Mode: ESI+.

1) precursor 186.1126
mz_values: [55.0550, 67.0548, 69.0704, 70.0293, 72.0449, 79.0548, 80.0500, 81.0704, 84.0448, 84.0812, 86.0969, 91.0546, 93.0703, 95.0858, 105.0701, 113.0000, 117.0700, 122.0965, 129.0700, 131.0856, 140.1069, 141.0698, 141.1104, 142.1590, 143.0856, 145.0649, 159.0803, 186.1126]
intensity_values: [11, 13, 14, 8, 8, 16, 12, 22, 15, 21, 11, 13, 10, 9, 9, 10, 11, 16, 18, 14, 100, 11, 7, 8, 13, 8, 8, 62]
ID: Composition C9H16NO3+; not identified further. Elutes at 143 s.
Fragment ions: 55.0550 = C4H7+ loss of C5H9NO3 | 67.0548 = C5H7+ loss of C4H9NO3 | 69.0704 = C5H9+ loss of C4H7NO3 | 70.0293 = C3H4NO+ loss of C6H12O2 | 72.0449 = C3H6NO+ loss of C6H10O2 | 79.0548 = C6H7+ loss of C3H9NO3 | 80.0500 = C5H6N+ loss of C4H10O3 | 81.0704 = C6H9+ loss of C3H7NO3 | 84.0448 = C4H6NO+ loss of C5H10O2 | 84.0812 = C5H10N+ loss of C4H6O3 | 86.0969 = C5H12N+ loss of C4H4O3 | 91.0546 = C7H7+ loss of C2H9NO3 | 93.0703 = C7H9+ loss of C2H7NO3 | 95.0858 = C7H11+ loss of C2H5NO3 | 105.0701 = C8H9+ loss of CH7NO3 | 122.0965 = C8H12N+ loss of CH2O2 + H2O | 140.1069 = C8H14NO+ loss of CH2O2 | 186.1126 = precursor

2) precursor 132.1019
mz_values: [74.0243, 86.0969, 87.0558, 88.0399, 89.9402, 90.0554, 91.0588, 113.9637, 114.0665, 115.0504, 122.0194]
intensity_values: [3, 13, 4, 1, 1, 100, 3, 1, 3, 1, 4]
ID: C6H14NO2+; most likely C6H13NO2 as [M+H]+. No structure assigned. Class: Carboxylic acids and derivatives. Elutes at 108 s.
Possible structures for C6H13NO2 [M+H]+ (probability): 2-(propan-2-ylamino)propanoic acid, CC(C)NC(C)C(=O)O, p=0.06 | Leucine, CC(C)CC(N)C(=O)O, p=0.05 | other, p=0.89
Fragment ions: 86.0969 = C5H12N+ loss of CH2O2 | 90.0554 = C3H8NO2+ loss of C3H6

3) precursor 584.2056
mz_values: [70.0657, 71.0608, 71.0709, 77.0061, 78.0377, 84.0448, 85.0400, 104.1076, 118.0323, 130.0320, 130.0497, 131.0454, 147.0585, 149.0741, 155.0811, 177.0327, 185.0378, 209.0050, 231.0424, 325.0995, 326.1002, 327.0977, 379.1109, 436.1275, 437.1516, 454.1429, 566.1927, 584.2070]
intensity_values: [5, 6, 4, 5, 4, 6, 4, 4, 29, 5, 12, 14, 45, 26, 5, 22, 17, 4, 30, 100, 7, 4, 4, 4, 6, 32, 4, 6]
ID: C21H38N5O10S2+; most likely C21H37N5O10S2 as [M+H]+. No structure assigned. Elutes at 98 s.
Possible structures for C21H37N5O10S2 [M+H]+ (probability): CC(C)(CO)C(O)C(=O)NCCC(=O)NCCSSCC(NC(=O)CCC(N)C(=O)O)C(=O)NCC(=O)O (in silico), p=0.23 | other, p=0.77
Fragment ions: 70.0657 = C4H8N+ | 71.0608 = C3H7N2+ | 77.0061 = C2H5OS+ | 84.0448 = C4H6NO+ | 85.0400 = C3H5N2O+ | 104.1076 = C5H14NO+ | 118.0323 = C4H8NOS+ | 130.0320 = C5H8NOS+ | 130.0497 = C5H8NO3+ | 131.0454 = C4H7N2O3+ | 147.0585 = C5H11N2OS+ | 149.0741 = C5H13N2OS+ | 155.0811 = C7H11N2O2+ | 185.0378 = C7H9N2O2S+ | 454.1429 = C15H28N5O7S2+ loss of C6H10O3 | 584.2070 = precursor

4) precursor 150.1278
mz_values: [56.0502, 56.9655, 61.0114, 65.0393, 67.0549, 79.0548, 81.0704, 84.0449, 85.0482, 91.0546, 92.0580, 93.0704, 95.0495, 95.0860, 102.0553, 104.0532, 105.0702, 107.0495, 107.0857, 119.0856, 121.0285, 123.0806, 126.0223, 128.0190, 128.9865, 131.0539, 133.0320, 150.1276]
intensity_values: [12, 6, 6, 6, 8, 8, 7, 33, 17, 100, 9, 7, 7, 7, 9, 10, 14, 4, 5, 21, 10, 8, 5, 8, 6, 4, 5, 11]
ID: Composition C10H16N+; not identified further. Class: Benzene and substituted derivatives. Elutes at 92 s.
Fragment ions: 56.0502 = C3H6N+ loss of C7H10 | 65.0393 = C5H5+ loss of C5H11N | 67.0549 = C5H7+ loss of C5H9N | 79.0548 = C6H7+ loss of C4H9N | 81.0704 = C6H9+ loss of C4H7N | 91.0546 = C7H7+ loss of C3H9N | 93.0704 = C7H9+ loss of C3H7N | 95.0860 = C7H11+ loss of C3H5N | 105.0702 = C8H9+ loss of C2H7N | 107.0857 = C8H11+ loss of C2H5N | 119.0856 = C9H11+ loss of CH5N | 150.1276 = precursor

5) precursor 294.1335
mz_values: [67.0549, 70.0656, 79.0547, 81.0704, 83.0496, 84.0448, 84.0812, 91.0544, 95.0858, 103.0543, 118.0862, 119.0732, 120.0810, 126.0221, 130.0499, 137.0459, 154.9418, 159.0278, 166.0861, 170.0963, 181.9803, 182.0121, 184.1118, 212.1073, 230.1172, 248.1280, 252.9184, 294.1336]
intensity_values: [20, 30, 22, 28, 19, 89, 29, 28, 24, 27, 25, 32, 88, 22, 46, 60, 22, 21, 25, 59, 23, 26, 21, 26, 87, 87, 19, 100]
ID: Ion formula probably C15H20NO5+. Elutes at 102 s.
Possible structures for C15H19NO5 [M+H]+ (probability): 6-[(1-carboxy-2-phenylethyl)amino]-6-oxohexanoic acid, O=C(O)CCCCC(=O)NC(Cc1ccccc1)C(=O)O (in silico), p=0.13 | other, p=0.87
Fragment ions: 67.0549 = C5H7+ | 70.0656 = C4H8N+ | 79.0547 = C6H7+ | 81.0704 = C6H9+ | 83.0496 = C5H7O+ | 84.0448 = C4H6NO+ | 84.0812 = C5H10N+ | 91.0544 = C7H7+ | 95.0858 = C7H11+ loss of C8H9NO5 | 103.0543 = C8H7+ loss of C7H13NO5 | 118.0862 = C5H12NO2+ loss of C10H8O3 | 119.0732 = C8H9N+• | 120.0810 = C8H10N+ loss of C7H10O5 | 130.0499 = C5H8NO3+ loss of C10H12O2 | 166.0861 = C9H12NO2+ loss of C6H8O3 | 170.0963 = C12H12N+ loss of C3H8O5 | 184.1118 = C13H14N+ loss of C2H6O5 | 212.1073 = C14H14NO+ loss of CH6O4 | 230.1172 = C14H16NO2+ loss of CH2O2 + H2O | 248.1280 = C14H18NO3+ loss of CH2O2 | 294.1336 = precursor

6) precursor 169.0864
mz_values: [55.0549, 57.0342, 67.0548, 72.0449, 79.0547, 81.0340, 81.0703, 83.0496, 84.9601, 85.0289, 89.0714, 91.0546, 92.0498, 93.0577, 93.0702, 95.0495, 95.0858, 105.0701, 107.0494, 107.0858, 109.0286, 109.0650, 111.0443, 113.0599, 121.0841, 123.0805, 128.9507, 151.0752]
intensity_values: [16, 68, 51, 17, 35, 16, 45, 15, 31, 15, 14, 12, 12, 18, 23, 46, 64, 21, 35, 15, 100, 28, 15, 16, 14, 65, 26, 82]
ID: Composition C9H13O3+; not identified further. Elutes at 130 s.
Fragment ions: 55.0549 = C4H7+ loss of C5H6O3 | 57.0342 = C3H5O+ loss of C6H8O2 | 67.0548 = C5H7+ loss of C4H6O3 | 79.0547 = C6H7+ loss of C3H6O3 | 81.0340 = C5H5O+ loss of C4H8O2 | 81.0703 = C6H9+ loss of C3H4O3 | 83.0496 = C5H7O+ loss of C4H6O2 | 85.0289 = C4H5O2+ loss of C5H8O | 91.0546 = C7H7+ loss of C2H6O3 | 93.0702 = C7H9+ loss of C2H4O3 | 95.0495 = C6H7O+ loss of C3H6O2 | 95.0858 = C7H11+ loss of C2H2O3 | 105.0701 = C8H9+ loss of CH2O2 + H2O | 107.0494 = C7H7O+ loss of C2H6O2 | 107.0858 = C8H11+ loss of CH2O3 | 109.0286 = C6H5O2+ loss of C3H8O | 109.0650 = C7H9O+ loss of C2H4O2 | 111.0443 = C6H7O2+ loss of C3H6O | 113.0599 = C6H9O2+ loss of C3H4O | 123.0805 = C8H11O+ loss of CH2O2 | 151.0752 = C9H11O2+ loss of H2O

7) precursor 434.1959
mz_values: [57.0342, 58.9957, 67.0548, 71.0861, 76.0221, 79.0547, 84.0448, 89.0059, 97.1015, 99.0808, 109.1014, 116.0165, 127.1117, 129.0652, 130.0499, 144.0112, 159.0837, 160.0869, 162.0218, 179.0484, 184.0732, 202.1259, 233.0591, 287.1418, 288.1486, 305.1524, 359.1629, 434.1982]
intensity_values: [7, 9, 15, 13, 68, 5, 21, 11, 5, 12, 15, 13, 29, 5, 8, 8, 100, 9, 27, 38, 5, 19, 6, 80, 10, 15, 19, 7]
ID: C18H32N3O7S+; most likely C18H31N3O7S as [M+H]+. No structure assigned. Class: Carboxylic acids and derivatives. Elutes at 139 s.
Possible structures for C18H31N3O7S [M+H]+ (probability): CCCCCC(=O)CCSCC(NC(=O)CCC(N)C(=O)O)C(=O)NCC(=O)O (in silico), p=0.21 | other, p=0.79
Fragment ions: 57.0342 = C3H5O+ | 58.9957 = C2H3S+ | 67.0548 = C5H7+ | 71.0861 = C5H11+ | 76.0221 = C2H6NS+ | 79.0547 = C6H7+ | 84.0448 = C4H6NO+ | 89.0059 = C3H5OS+ | 97.1015 = C7H13+ | 99.0808 = C6H11O+ | 109.1014 = C8H13+ | 116.0165 = C4H6NOS+ | 127.1117 = C8H15O+ | 129.0652 = C5H9N2O2+ | 130.0499 = C5H8NO3+ | 144.0112 = C5H6NO2S+ | 159.0837 = C8H15OS+ | 179.0484 = C5H11N2O3S+ | 202.1259 = C10H20NOS+ | 233.0591 = C8H13N2O4S+ | 287.1418 = C13H23N2O3S+ loss of C5H9NO4 | 288.1486 = C16H20N2O3+• | 305.1524 = C13H25N2O4S+ loss of C5H7NO3 | 359.1629 = C16H27N2O5S+ loss of C2H5NO2 | 434.1982 = precursor

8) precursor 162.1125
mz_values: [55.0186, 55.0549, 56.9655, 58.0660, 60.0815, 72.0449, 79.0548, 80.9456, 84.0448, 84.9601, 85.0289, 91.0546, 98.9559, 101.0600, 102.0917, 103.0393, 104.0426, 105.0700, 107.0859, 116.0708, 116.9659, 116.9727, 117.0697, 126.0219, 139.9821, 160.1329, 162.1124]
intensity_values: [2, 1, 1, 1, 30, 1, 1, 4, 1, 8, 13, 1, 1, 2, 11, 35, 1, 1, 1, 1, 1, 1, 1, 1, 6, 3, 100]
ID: Composition C7H16NO3+; not identified further. Elutes at 101 s.
Fragment ions: 55.0186 = C3H3O+ loss of C4H13NO2 | 60.0815 = C3H10N+ loss of C4H6O3 | 85.0289 = C4H5O2+ loss of C3H11NO | 91.0546 = C7H7+ loss of H9NO3 | 101.0600 = C5H9O2+ loss of C2H7NO | 102.0917 = C5H12NO+ loss of C2H4O2 | 103.0393 = C4H7O3+ loss of C3H9N | 162.1124 = precursor

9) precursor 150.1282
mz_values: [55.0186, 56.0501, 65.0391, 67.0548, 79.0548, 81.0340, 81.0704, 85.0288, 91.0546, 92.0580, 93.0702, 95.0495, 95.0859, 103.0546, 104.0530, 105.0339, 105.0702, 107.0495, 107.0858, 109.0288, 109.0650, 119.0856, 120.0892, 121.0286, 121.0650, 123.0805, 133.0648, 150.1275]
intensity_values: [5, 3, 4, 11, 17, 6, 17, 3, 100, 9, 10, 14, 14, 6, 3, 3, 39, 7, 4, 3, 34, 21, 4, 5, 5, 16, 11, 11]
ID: Composition C10H16N+; not identified further. Elutes at 134 s.
Fragment ions: 67.0548 = C5H7+ loss of C5H9N | 79.0548 = C6H7+ loss of C4H9N | 81.0704 = C6H9+ loss of C4H7N | 91.0546 = C7H7+ loss of C3H9N | 93.0702 = C7H9+ loss of C3H7N | 95.0859 = C7H11+ loss of C3H5N | 105.0702 = C8H9+ loss of C2H7N | 119.0856 = C9H11+ loss of CH5N | 150.1275 = precursor

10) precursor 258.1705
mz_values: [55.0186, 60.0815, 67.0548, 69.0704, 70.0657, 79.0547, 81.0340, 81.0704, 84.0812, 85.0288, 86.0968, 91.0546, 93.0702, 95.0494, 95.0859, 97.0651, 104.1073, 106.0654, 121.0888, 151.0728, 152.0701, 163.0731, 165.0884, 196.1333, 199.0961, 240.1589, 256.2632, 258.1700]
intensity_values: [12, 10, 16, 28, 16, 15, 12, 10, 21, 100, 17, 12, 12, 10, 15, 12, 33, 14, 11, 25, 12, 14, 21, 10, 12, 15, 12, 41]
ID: acylcarnitine; CAR 6:1; C13H23NO4; [M+H]+. Elutes at 129 s.
Fragment ions: 55.0186 = C3H3O+ | 60.0815 = C3H10N+ loss of C10H14O4 | 67.0548 = C5H7+ loss of C8H17NO4 | 69.0704 = C5H9+ loss of C8H15NO4 | 70.0657 = C4H8N+ loss of C9H16O4 | 79.0547 = C6H7+ loss of C7H17NO4 | 81.0340 = C5H5O+ loss of C8H19NO3 | 81.0704 = C6H9+ loss of C7H15NO4 | 84.0812 = C5H10N+ loss of C8H14O4 | 85.0288 = C4H5O2+ loss of C9H19NO2 | 86.0968 = C5H12N+ loss of C8H12O4 | 91.0546 = C7H7+ loss of C6H17NO4 | 93.0702 = C7H9+ loss of C6H15NO4 | 95.0494 = C6H7O+ loss of C7H17NO3 | 95.0859 = C7H11+ loss of C6H13NO4 | 97.0651 = C6H9O+ loss of C7H15NO3 | 104.1073 = C5H14NO+ loss of C8H10O3 | 106.0654 = C7H8N+ loss of C6H16O4 | 121.0888 = C8H11N+• | 196.1333 = C11H18NO2+ loss of C2H6O2 | 199.0961 = C10H15O4+ loss of C3H9N | 240.1589 = C13H22NO3+ loss of H2O | 258.1700 = precursor

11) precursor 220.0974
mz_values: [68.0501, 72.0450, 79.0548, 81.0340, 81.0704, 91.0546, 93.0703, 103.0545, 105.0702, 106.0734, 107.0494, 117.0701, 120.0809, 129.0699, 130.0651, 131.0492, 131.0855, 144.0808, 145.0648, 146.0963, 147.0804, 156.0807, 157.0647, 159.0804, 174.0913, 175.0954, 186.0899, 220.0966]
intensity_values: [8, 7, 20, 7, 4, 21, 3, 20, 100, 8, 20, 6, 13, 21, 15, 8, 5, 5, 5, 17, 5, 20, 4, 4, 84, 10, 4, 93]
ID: Composition C12H14NO3+; not identified further. Class: Carboxylic acids and derivatives. Elutes at 135 s.
Fragment ions: 68.0501 = C4H6N+ loss of C8H8O3 | 72.0450 = C3H6NO+ loss of C9H8O2 | 79.0548 = C6H7+ loss of C6H7NO3 | 81.0340 = C5H5O+ loss of C7H9NO2 | 91.0546 = C7H7+ loss of C5H7NO3 | 103.0545 = C8H7+ loss of C4H7NO3 | 105.0702 = C8H9+ loss of C4H5NO3 | 107.0494 = C7H7O+ loss of C5H7NO2 | 117.0701 = C9H9+ loss of C3H5NO3 | 120.0809 = C8H10N+ loss of C4H4O3 | 129.0699 = C10H9+ loss of C2H5NO3 | 130.0651 = C9H8N+ loss of C3H6O3 | 131.0492 = C9H7O+ loss of C3H7NO2 | 131.0855 = C10H11+ loss of C2H3NO3 | 144.0808 = C10H10N+ loss of C2H4O3 | 145.0648 = C10H9O+ loss of C2H5NO2 | 146.0963 = C10H12N+ loss of C2H2O3 | 147.0804 = C10H11O+ loss of C2H3NO2 | 156.0807 = C11H10N+ loss of CH2O2 + H2O | 159.0804 = C11H11O+ loss of CH3NO2 | 174.0913 = C11H12NO+ loss of CH2O2 | 220.0966 = precursor

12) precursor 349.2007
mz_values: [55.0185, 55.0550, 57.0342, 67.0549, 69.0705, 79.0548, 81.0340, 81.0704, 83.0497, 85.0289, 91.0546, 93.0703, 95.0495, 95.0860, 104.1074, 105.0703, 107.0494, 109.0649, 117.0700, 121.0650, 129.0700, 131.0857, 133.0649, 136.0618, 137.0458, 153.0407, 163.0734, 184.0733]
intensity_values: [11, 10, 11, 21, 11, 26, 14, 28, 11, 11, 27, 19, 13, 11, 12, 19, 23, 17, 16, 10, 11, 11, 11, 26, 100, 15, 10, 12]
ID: Composition C20H29O5+; not identified further. Elutes at 145 s.
Fragment ions: 55.0185 = C3H3O+ | 55.0550 = C4H7+ | 57.0342 = C3H5O+ | 67.0549 = C5H7+ | 69.0705 = C5H9+ | 79.0548 = C6H7+ | 81.0340 = C5H5O+ | 81.0704 = C6H9+ | 83.0497 = C5H7O+ | 85.0289 = C4H5O2+ | 91.0546 = C7H7+ | 93.0703 = C7H9+ | 95.0495 = C6H7O+ | 95.0860 = C7H11+ | 105.0703 = C8H9+ | 107.0494 = C7H7O+ | 109.0649 = C7H9O+ | 117.0700 = C9H9+ | 121.0650 = C8H9O+ | 129.0700 = C10H9+ | 131.0857 = C10H11+ | 133.0649 = C9H9O+ | 137.0458 = C4H9O5+

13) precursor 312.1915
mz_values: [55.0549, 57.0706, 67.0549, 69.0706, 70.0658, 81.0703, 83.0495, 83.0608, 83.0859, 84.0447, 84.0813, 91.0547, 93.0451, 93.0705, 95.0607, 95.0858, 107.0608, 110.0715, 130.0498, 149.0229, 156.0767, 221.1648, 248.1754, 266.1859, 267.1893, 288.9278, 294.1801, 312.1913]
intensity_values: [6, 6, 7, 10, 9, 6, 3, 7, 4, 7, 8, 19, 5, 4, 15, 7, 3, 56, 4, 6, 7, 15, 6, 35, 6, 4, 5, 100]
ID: C15H26N3O4+; most likely C15H25N3O4 as [M+H]+. No structure assigned. Elutes at 103 s.
Possible structures for C15H25N3O4 [M+H]+ (probability): O=C(CCCCCCCCO)NC(Cc1cnc[nH]1)C(=O)O (in silico), p=0.07 | CCCCCCCC(O)C(=O)NC(Cc1cnc[nH]1)C(=O)O (in silico), p=0.06 | other, p=0.87
Fragment ions: 55.0549 = C4H7+ | 57.0706 = C4H9+ | 67.0549 = C5H7+ | 69.0706 = C5H9+ | 70.0658 = C4H8N+ | 81.0703 = C6H9+ | 83.0495 = C5H7O+ | 83.0608 = C4H7N2+ | 83.0859 = C6H11+ | 84.0447 = C4H6NO+ | 84.0813 = C5H10N+ | 91.0547 = C7H7+ | 93.0451 = C5H5N2+ | 93.0705 = C7H9+ | 95.0607 = C5H7N2+ | 95.0858 = C7H11+ | 107.0608 = C6H7N2+ | 110.0715 = C5H8N3+ | 130.0498 = C5H8NO3+ loss of C10H18N2O | 149.0229 = C8H5O3+ loss of C7H21N3O | 156.0767 = C6H10N3O2+ loss of C9H16O2 | 221.1648 = C13H21N2O+ loss of C2H5NO3 | 248.1754 = C14H22N3O+ loss of CH2O2 + H2O | 266.1859 = C14H24N3O2+ loss of CH2O2 | 312.1913 = precursor

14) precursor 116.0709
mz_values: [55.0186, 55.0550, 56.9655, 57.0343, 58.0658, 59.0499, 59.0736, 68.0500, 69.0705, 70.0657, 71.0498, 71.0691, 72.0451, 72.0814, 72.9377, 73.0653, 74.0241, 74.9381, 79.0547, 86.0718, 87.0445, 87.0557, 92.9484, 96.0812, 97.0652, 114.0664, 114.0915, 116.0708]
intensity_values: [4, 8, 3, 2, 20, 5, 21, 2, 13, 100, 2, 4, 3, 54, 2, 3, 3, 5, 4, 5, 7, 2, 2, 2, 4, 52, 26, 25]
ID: Composition C5H10NO2+; not identified further. Possibly formed in the source. Elutes at 106 s.
Fragment ions: 55.0186 = C3H3O+ loss of C2H7NO | 55.0550 = C4H7+ loss of CH3NO2 | 58.0658 = C3H8N+ loss of C2H2O2 | 59.0499 = C3H7O+ loss of C2H3NO | 70.0657 = C4H8N+ loss of CH2O2 | 72.0814 = C4H10N+ loss of CO2 | 87.0445 = C4H7O2+ loss of CH3N | 116.0708 = precursor

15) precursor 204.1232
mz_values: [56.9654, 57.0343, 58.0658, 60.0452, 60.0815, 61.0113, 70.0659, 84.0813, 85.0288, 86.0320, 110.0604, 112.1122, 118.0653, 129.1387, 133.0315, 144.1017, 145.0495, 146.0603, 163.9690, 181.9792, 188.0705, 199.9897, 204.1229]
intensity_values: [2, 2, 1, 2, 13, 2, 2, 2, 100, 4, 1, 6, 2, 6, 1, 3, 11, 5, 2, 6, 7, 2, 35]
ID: Level 3: C9H18NO4 | [M]+ | Acetylcarnitine or isomer | C(=O)(O)CC(C[N+](C)(C)C)OC(C)=O. Compound class: Lipids and lipid-like molecules > Fatty Acyls. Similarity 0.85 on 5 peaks. Elutes at 104 s.
Fragment ions: 60.0815 = C3H10N+ loss of C6H8O4 | 85.0288 = C4H5O2+ loss of C5H13NO2 | 144.1017 = C7H14NO2+ loss of C2H4O2 | 145.0495 = C6H9O4+ loss of C3H9N | 204.1229 = precursor

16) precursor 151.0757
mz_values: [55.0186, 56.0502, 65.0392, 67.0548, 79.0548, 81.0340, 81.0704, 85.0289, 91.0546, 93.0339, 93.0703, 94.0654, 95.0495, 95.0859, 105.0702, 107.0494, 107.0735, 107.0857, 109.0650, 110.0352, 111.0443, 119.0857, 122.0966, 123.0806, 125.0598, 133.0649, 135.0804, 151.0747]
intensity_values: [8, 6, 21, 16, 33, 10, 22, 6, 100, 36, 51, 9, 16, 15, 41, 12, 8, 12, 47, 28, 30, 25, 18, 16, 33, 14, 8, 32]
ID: Composition C9H11O2+; not identified further. Elutes at 136 s.
Fragment ions: 55.0186 = C3H3O+ loss of C6H8O | 65.0392 = C5H5+ loss of C4H6O2 | 67.0548 = C5H7+ loss of C4H4O2 | 79.0548 = C6H7+ loss of C3H4O2 | 81.0340 = C5H5O+ loss of C4H6O | 81.0704 = C6H9+ loss of C3H2O2 | 85.0289 = C4H5O2+ loss of C5H6 | 91.0546 = C7H7+ loss of C2H4O2 | 93.0339 = C6H5O+ loss of C3H6O | 93.0703 = C7H9+ loss of C2H2O2 | 95.0495 = C6H7O+ loss of C3H4O | 95.0859 = C7H11+ loss of C2O2 | 105.0702 = C8H9+ loss of CH2O2 | 107.0494 = C7H7O+ loss of C2H4O | 107.0857 = C8H11+ loss of CO2 | 109.0650 = C7H9O+ loss of C2H2O | 111.0443 = C6H7O2+ loss of C3H4 | 123.0806 = C8H11O+ loss of CO | 125.0598 = C7H9O2+ loss of C2H2 | 133.0649 = C9H9O+ loss of H2O | 151.0747 = precursor

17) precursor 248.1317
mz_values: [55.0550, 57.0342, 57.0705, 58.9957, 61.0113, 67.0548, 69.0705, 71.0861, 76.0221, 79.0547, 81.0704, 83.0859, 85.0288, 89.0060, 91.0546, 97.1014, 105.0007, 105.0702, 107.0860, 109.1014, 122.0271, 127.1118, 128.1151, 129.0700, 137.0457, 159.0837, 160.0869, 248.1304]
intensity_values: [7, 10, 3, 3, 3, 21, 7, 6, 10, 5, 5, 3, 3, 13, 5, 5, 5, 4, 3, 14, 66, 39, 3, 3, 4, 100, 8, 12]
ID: C11H22NO3S+; most likely C11H21NO3S as [M+H]+. No structure assigned. Class: Carboxylic acids and derivatives. Elutes at 138 s.
Possible structures for C11H21NO3S [M+H]+ (probability): CCCCCC(=O)CCSCC(N)C(=O)O (in silico), p=0.16 | other, p=0.84
Fragment ions: 55.0550 = C4H7+ loss of C7H15NO3S | 57.0342 = C3H5O+ loss of C8H17NO2S | 67.0548 = C5H7+ loss of C6H15NO3S | 69.0705 = C5H9+ loss of C6H13NO3S | 71.0861 = C5H11+ loss of C6H11NO3S | 76.0221 = C2H6NS+ loss of C9H16O3 | 79.0547 = C6H7+ loss of C5H15NO3S | 81.0704 = C6H9+ loss of C5H13NO3S | 89.0060 = C3H5OS+ loss of C8H17NO2 | 91.0546 = C7H7+ loss of C4H15NO3S | 97.1014 = C7H13+ loss of C4H9NO3S | 105.0007 = C3H5O2S+ loss of C8H17NO | 109.1014 = C8H13+ loss of C3H9NO3S | 122.0271 = C3H8NO2S+ loss of C8H14O | 127.1118 = C8H15O+ loss of C3H7NO2S | 159.0837 = C8H15OS+ loss of C3H7NO2 | 248.1304 = precursor

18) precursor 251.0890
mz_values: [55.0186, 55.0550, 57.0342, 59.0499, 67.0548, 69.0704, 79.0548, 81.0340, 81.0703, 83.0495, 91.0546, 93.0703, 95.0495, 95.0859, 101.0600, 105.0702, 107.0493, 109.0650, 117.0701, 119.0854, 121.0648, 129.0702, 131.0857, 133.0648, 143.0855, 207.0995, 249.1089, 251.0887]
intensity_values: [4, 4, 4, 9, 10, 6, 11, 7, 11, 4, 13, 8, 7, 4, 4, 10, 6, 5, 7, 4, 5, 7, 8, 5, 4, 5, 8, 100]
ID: Composition C11H16NaO5+; not identified further. Another ion of the same compound would help confirm this. Elutes at 142 s.
Fragment ions: 55.0186 = C3H3O+ loss of C8H13NaO4 | 55.0550 = C4H7+ loss of C7H9NaO5 | 57.0342 = C3H5O+ loss of C8H11NaO4 | 59.0499 = C3H7O+ loss of C8H9NaO4 | 67.0548 = C5H7+ loss of C6H9NaO5 | 69.0704 = C5H9+ loss of C6H7NaO5 | 79.0548 = C6H7+ loss of C5H9NaO5 | 81.0340 = C5H5O+ loss of C6H11NaO4 | 81.0703 = C6H9+ loss of C5H7NaO5 | 83.0495 = C5H7O+ loss of C6H9NaO4 | 91.0546 = C7H7+ loss of C4H9NaO5 | 93.0703 = C7H9+ loss of C4H7NaO5 | 95.0495 = C6H7O+ loss of C5H9NaO4 | 95.0859 = C7H11+ loss of C4H5NaO5 | 101.0600 = C5H9O2+ loss of C6H7NaO3 | 105.0702 = C8H9+ loss of C3H7NaO5 | 107.0493 = C7H7O+ loss of C4H9NaO4 | 109.0650 = C7H9O+ loss of C4H7NaO4 | 117.0701 = C9H9+ loss of C2H7NaO5 | 119.0854 = C9H11+ loss of C2H5NaO5 | 121.0648 = C8H9O+ loss of C3H7NaO4 | 129.0702 = C10H9+ loss of CH7NaO5 | 131.0857 = C10H11+ loss of CH5NaO5 | 133.0648 = C9H9O+ loss of C2H7NaO4 | 207.0995 = C10H16NaO3+ loss of CO2 | 251.0887 = precursor

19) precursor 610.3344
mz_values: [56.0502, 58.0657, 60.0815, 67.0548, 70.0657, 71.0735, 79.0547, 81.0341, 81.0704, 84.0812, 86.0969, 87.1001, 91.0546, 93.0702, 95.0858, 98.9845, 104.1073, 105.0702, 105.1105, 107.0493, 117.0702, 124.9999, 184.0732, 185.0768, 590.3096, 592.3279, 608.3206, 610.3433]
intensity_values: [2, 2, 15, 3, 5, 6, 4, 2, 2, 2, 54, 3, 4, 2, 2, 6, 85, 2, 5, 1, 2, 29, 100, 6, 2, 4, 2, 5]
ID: C28H53NO11P+; most likely C28H52NO11P as [M+H]+. No structure assigned. Elutes at 144 s.
Possible structures for C28H52NO11P [M+H]+ (probability): CCCCCC(O)C=CC1OC(O)CC(O)C1CC=CCCCC(=O)OC(CO)COP(=O)([O-])OCC[N+](C)(C)C (in silico), p=0.20 | other, p=0.80
Fragment ions: 60.0815 = C3H10N+ | 70.0657 = C4H8N+ | 86.0969 = C5H12N+ | 98.9845 = H4O4P+ | 104.1073 = C5H14NO+ | 124.9999 = C2H6O4P+ | 610.3433 = precursor

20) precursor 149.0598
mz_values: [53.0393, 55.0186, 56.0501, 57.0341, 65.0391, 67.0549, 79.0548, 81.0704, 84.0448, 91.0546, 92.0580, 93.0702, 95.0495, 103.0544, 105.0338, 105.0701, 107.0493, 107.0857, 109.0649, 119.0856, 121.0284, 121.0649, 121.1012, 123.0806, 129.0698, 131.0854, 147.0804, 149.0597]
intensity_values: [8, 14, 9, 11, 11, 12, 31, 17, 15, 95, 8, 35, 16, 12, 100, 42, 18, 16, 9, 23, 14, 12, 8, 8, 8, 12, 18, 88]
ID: Composition C9H9O2+; not identified further. Elutes at 145 s.
Fragment ions: 53.0393 = C4H5+ loss of C5H4O2 | 55.0186 = C3H3O+ loss of C6H6O | 57.0341 = C3H5O+ loss of C6H4O | 65.0391 = C5H5+ loss of C4H4O2 | 67.0549 = C5H7+ loss of C4H2O2 | 79.0548 = C6H7+ loss of C3H2O2 | 91.0546 = C7H7+ loss of C2H2O2 | 93.0702 = C7H9+ loss of C2O2 | 95.0495 = C6H7O+ loss of C3H2O | 103.0544 = C8H7+ loss of CH2O2 | 105.0338 = C7H5O+ loss of C2H4O | 105.0701 = C8H9+ loss of CO2 | 107.0493 = C7H7O+ loss of C2H2O | 121.0284 = C7H5O2+ loss of C2H4 | 121.0649 = C8H9O+ loss of CO | 149.0597 = precursor

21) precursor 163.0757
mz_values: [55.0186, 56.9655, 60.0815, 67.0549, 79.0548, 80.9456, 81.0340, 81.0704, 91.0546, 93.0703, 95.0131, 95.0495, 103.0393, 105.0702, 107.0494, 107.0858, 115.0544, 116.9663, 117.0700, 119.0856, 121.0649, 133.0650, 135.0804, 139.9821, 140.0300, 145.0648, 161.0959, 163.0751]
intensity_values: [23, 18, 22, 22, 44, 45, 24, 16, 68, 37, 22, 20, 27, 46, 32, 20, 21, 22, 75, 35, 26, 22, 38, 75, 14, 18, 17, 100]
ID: Composition C10H11O2+; not identified further. Elutes at 134 s.
Fragment ions: 55.0186 = C3H3O+ loss of C7H8O | 67.0549 = C5H7+ loss of C5H4O2 | 79.0548 = C6H7+ loss of C4H4O2 | 81.0340 = C5H5O+ loss of C5H6O | 81.0704 = C6H9+ loss of C4H2O2 | 91.0546 = C7H7+ loss of C3H4O2 | 93.0703 = C7H9+ loss of C3H2O2 | 95.0131 = C5H3O2+ loss of C5H8 | 95.0495 = C6H7O+ loss of C4H4O | 105.0702 = C8H9+ loss of C2H2O2 | 107.0494 = C7H7O+ loss of C3H4O | 107.0858 = C8H11+ loss of C2O2 | 115.0544 = C9H7+ loss of CH4O2 | 117.0700 = C9H9+ loss of CH2O2 | 119.0856 = C9H11+ loss of CO2 | 121.0649 = C8H9O+ loss of C2H2O | 133.0650 = C9H9O+ loss of CH2O | 135.0804 = C9H11O+ loss of CO | 145.0648 = C10H9O+ loss of H2O | 163.0751 = precursor

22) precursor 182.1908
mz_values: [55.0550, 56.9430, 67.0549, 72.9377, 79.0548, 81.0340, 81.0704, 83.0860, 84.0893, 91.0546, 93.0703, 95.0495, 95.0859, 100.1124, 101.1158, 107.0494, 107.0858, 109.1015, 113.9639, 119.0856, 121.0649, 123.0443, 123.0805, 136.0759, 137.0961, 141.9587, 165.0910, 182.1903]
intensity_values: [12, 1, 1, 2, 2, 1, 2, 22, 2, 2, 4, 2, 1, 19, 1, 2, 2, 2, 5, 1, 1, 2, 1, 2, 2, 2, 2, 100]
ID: Composition C12H24N+; not identified further. Class: Organonitrogen compounds. Elutes at 137 s.
Fragment ions: 55.0550 = C4H7+ loss of C8H17N | 67.0549 = C5H7+ loss of C7H17N | 79.0548 = C6H7+ loss of C6H17N | 81.0704 = C6H9+ loss of C6H15N | 83.0860 = C6H11+ loss of C6H13N | 93.0703 = C7H9+ loss of C5H15N | 95.0859 = C7H11+ loss of C5H13N | 100.1124 = C6H14N+ loss of C6H10 | 109.1015 = C8H13+ loss of C4H11N | 182.1903 = precursor

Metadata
Sample origin: Mus musculus
MS platform: Q Exactive
Sample: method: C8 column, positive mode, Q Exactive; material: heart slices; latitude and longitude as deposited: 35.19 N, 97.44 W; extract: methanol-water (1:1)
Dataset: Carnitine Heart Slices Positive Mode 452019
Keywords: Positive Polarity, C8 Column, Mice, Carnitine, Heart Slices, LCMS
